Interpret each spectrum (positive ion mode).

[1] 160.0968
56.0498 : 62 <C3H6N+>
58.0659 : 21 <C3H8N+>
60.0452 : 56 <C2H6NO+>
74.0607 : 100 <C3H8NO+ loss of C4H6O2>
86.0605 : 182 <C4H8NO+ loss of C3H6O2>
88.0398 : 105 <C3H6NO2+ loss of C4H8O>
88.0761 : 81 <C4H10NO+ loss of C3H4O2>
100.0758 : 6
101.0473 : 9
102.0552 : 48 <C4H8NO2+ loss of C3H6O>
104.0709 : 19 <C4H10NO2+ loss of C3H4O>
114.0551 : 135 <C5H8NO2+ loss of C2H6O>
118.0652 : 18
132.0655 : 405 <C5H10NO3+ loss of C2H4>
160.0967 : 1000 <C7H14NO3+ (precursor)>
Annotation: The ion is C7H14NO3+. It comes off at 0.9 min.

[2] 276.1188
56.0502 : 22
67.8918 : 16
84.0449 : 877 <C4H6NO+>
84.0813 : 24
85.0288 : 19
96.9510 : 11
101.0713 : 89 <C4H9N2O+>
102.0553 : 54 <C4H8NO2+>
130.0499 : 1000 <C5H8NO3+>
147.0762 : 802 <C5H11N2O3+>
168.0654 : 59 <C8H10NO3+>
195.0759 : 19
196.0603 : 27
213.0866 : 30
241.0822 : 21
242.0653 : 18
259.0921 : 42
276.1189 : 272 <C10H18N3O6+ (precursor)>
Annotation: The ion is C10H18N3O6+. Class: Carboxylic acids and derivatives. It comes off at 0.9 min.

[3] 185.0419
55.0551 : 187 <C4H7+>
57.0343 : 58 <C3H5O+>
57.0706 : 109 <C4H9+>
67.0549 : 58 <C5H7+>
69.0706 : 193
73.0288 : 63 <C3H5O2+>
81.0707 : 50
83.0496 : 76 <C5H7O+>
83.0861 : 156
93.0704 : 125
97.0652 : 76
107.0859 : 88
111.0443 : 136 <C6H7O2+ loss of H3NaO3>
121.0652 : 73
121.1013 : 83
149.1322 : 89
167.0700 : 52
185.0417 : 1000 <C6H10NaO5+ (precursor)>
Annotation: The ion is C6H10NaO5+. It comes off at 1.0 min.
Ranked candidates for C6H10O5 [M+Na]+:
- Meglutol, CC(O)(CC(=O)O)CC(=O)O 12%
- not listed 88%

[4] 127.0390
53.0394 : 66 <C4H5+ loss of C2H2O3>
55.0186 : 117 <C3H3O+ loss of C3H4O2>
55.0549 : 25 <C4H7+ loss of C2O3>
57.0341 : 30 <C3H5O+ loss of C3H2O2>
67.0548 : 15
69.0342 : 111 <C4H5O+ loss of C2H2O2>
71.0498 : 126 <C4H7O+ loss of C2O2>
81.0340 : 138 <C5H5O+ loss of CH2O2>
81.0704 : 48
83.0494 : 16 <C5H7O+ loss of CO2>
85.0287 : 23 <C4H5O2+ loss of C2H2O>
85.0764 : 24
97.0287 : 20 <C5H5O2+ loss of CH2O>
99.0444 : 97 <C5H7O2+ loss of CO>
99.0553 : 14
109.0285 : 175 <C6H5O2+ loss of H2O>
109.0761 : 15
127.0389 : 1000 <C6H7O3+ (precursor)>
Annotation: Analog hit: Monomethyl glutaric acid | COC(=O)CCCC(=O)O | [M+H-H2O]+ | delta -2.0157 | -H2. Ion formula C6H7O3+. The formula is firmer than the structure. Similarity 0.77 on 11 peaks. It comes off at 1.1 min.

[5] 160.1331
55.0550 : 152 <C4H7+>
56.0501 : 14
58.0662 : 8
59.0499 : 20 <C3H7O+>
60.0451 : 16 <C2H6NO+>
60.0815 : 280 <C3H10N+>
74.0606 : 25 <C3H8NO+ loss of C5H10O>
83.0497 : 76 <C5H7O+ loss of C3H11NO>
86.0605 : 34 <C4H8NO+ loss of C4H10O>
88.0398 : 22 <C3H6NO2+ loss of C5H12>
101.0601 : 370 <C5H9O2+ loss of C3H9N>
102.0552 : 7
113.9639 : 9
114.0549 : 28
114.0914 : 5
118.0651 : 22
132.0655 : 77
160.1330 : 1000 <C8H18NO2+ (precursor)>
Annotation: The ion is C8H18NO2+. It comes off at 1.2 min.

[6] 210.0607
80.9482 : 84
115.0030 : 45 <C4H3O4+ loss of C2H9NO3>
126.0292 : 44
129.0182 : 1000 <C5H5O4+ loss of CH7NO3>
139.0024 : 246
141.0404 : 115 <C3H9O6+ loss of C3H3NO>
147.0284 : 519 <C5H7O5+ loss of CH5NO2>
157.0131 : 470 <C6H5O5+ loss of 2 H2O + NH3>
169.0356 : 477 <C4H9O7+ loss of C2H3N>
175.0237 : 316 <C6H7O6+ loss of H2O + NH3>
192.1026 : 62
193.0324 : 48
Annotation: The ion is C6H12NO7+. Class: Carboxylic acids and derivatives. It comes off at 1.3 min.

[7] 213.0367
55.0549 : 111 <C4H7+>
69.0704 : 163
71.0862 : 88
81.0703 : 159
83.0860 : 123
88.0761 : 205
93.0370 : 99
93.0700 : 106
95.0858 : 159
107.0858 : 90
111.0054 : 120 <C3H4NaO3+>
125.0209 : 95 <C4H6NaO3+ loss of C3H4O3>
149.0959 : 98
151.0365 : 1000 <C6H8NaO3+ loss of CH2O3>
169.0468 : 641 <C6H10NaO4+ loss of CO2>
177.1638 : 99
195.1373 : 106
213.0367 : 183 <C7H10NaO6+ (precursor)>
Annotation: C7H10NaO6+; most likely C7H10O6 as [M+Na]+. No structure assigned. It comes off at 1.7 min.
Ranked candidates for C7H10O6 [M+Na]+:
- O=C(O)CC(=O)CC(O)CC(=O)O (in silico) 11%
- CC(=O)C(C(=O)O)C(O)CC(=O)O (in silico) 3%
- 5-hydroxy-6-methoxy-3,6-dioxohexanoic acid, COC(=O)C(O)CC(=O)CC(=O)O 3%
- not listed 83%

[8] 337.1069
97.0080 : 51
105.0135 : 25
116.9663 : 54
121.0078 : 22
123.0233 : 523
132.0034 : 19
139.0179 : 34
141.9979 : 40
147.0229 : 132
149.0387 : 20
163.0179 : 34
165.0337 : 698
165.0699 : 45 <C13H9+>
191.0492 : 263
207.0418 : 44
233.0597 : 1000 <C16H9O2+>
267.0450 : 35
311.0344 : 60
Annotation: The ion is best explained as C20H17O5+. It comes off at 1.9 min.

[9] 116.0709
70.0658 : 1000 <C4H8N+ loss of CH2O2>
71.0498 : 15
74.0244 : 10
80.9456 : 18
88.0762 : 50 <C4H10NO+ loss of CO>
93.0371 : 19
98.0605 : 15
99.0444 : 11
116.0708 : 304 <C5H10NO2+ (precursor)>
Annotation: C5H10NO2+; most likely C5H9NO2 as [M+H]+. No structure assigned. Class: Carboxylic acids and derivatives. It comes off at 2.9 min.
Ranked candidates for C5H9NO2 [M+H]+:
- Proline, O=C(O)C1CCCN1 44%
- not listed 56%

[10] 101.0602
53.0394 : 26
55.0187 : 42 <C3H3O+ loss of C2H6O>
55.0550 : 1000 <C4H7+ loss of CH2O2>
57.0341 : 28
59.0499 : 287 <C3H7O+ loss of C2H2O>
73.0290 : 35
73.0402 : 19
73.0655 : 10
73.0766 : 20
83.0496 : 219 <C5H7O+ loss of H2O>
84.0164 : 11
84.0449 : 21
84.0895 : 13
85.0289 : 111 <C4H5O2+ loss of CH4>
101.0600 : 292 <C5H9O2+ (precursor)>
Annotation: C5H9O2+; most likely C5H8O2 as [M+H]+. No structure assigned. It comes off at 4.2 min.
Ranked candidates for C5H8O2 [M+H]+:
- 5-valerolactone, O=C1CCCCO1 48%
- pent-2-enoic acid, CCC=CC(=O)O 9%
- 4-ethyloxetan-2-one, CCC1CC(=O)O1 5%
- not listed 38%

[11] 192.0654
55.9352 : 35
90.9482 : 17
94.0656 : 312 <C6H8N+ loss of C4H2O3>
99.0080 : 143 <C4H3O3+ loss of C6H7N>
104.0499 : 131 <C7H6N+ loss of C3H4O3>
118.0653 : 43 <C8H8N+ loss of C2H2O3>
120.0444 : 23
122.0599 : 15
123.9453 : 21
132.0443 : 174 <C8H6NO+ loss of C2H4O2>
136.0758 : 32
146.0599 : 1000 <C9H8NO+ loss of CH2O2>
150.0549 : 214 <C8H8NO2+ loss of C2H2O>
163.9400 : 12
164.0703 : 45 <C9H10NO2+ loss of CO>
174.0548 : 345 <C10H8NO2+ loss of H2O>
181.9505 : 25
192.0652 : 154 <C10H10NO3+ (precursor)>
Annotation: The ion is C10H10NO3+. It comes off at 4.4 min.

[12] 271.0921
55.0186 : 37 <C3H3O+>
57.0343 : 64 <C3H5O+>
69.0340 : 26 <C4H5O+>
71.0134 : 13 <C3H3O2+>
73.0291 : 27 <C3H5O2+>
85.0289 : 35 <C4H5O2+>
97.0289 : 15
115.0395 : 27
122.0237 : 36 <C6H4NO2+>
133.0495 : 51
139.0500 : 1000 <C6H7N2O2+>
140.0340 : 325
271.0920 : 155 <C11H15N2O6+ (precursor)>
Annotation: Level 3: related to the [M]+ ion of Nicotinamide riboside, NC(=O)c1ccc[n+](C2OC(CO)C(O)C2O)c1, with +O (+15.9949 Da). Ion formula C11H15N2O6+. The link is tentative. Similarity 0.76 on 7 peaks. It comes off at 4.6 min.

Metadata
Sample origin: Homo sapiens
Study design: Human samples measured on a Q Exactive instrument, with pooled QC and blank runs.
This injection: method: Q Exactive
Dataset: data grenoble-08-06-2020-blabla
Keywords: chu
MassIVE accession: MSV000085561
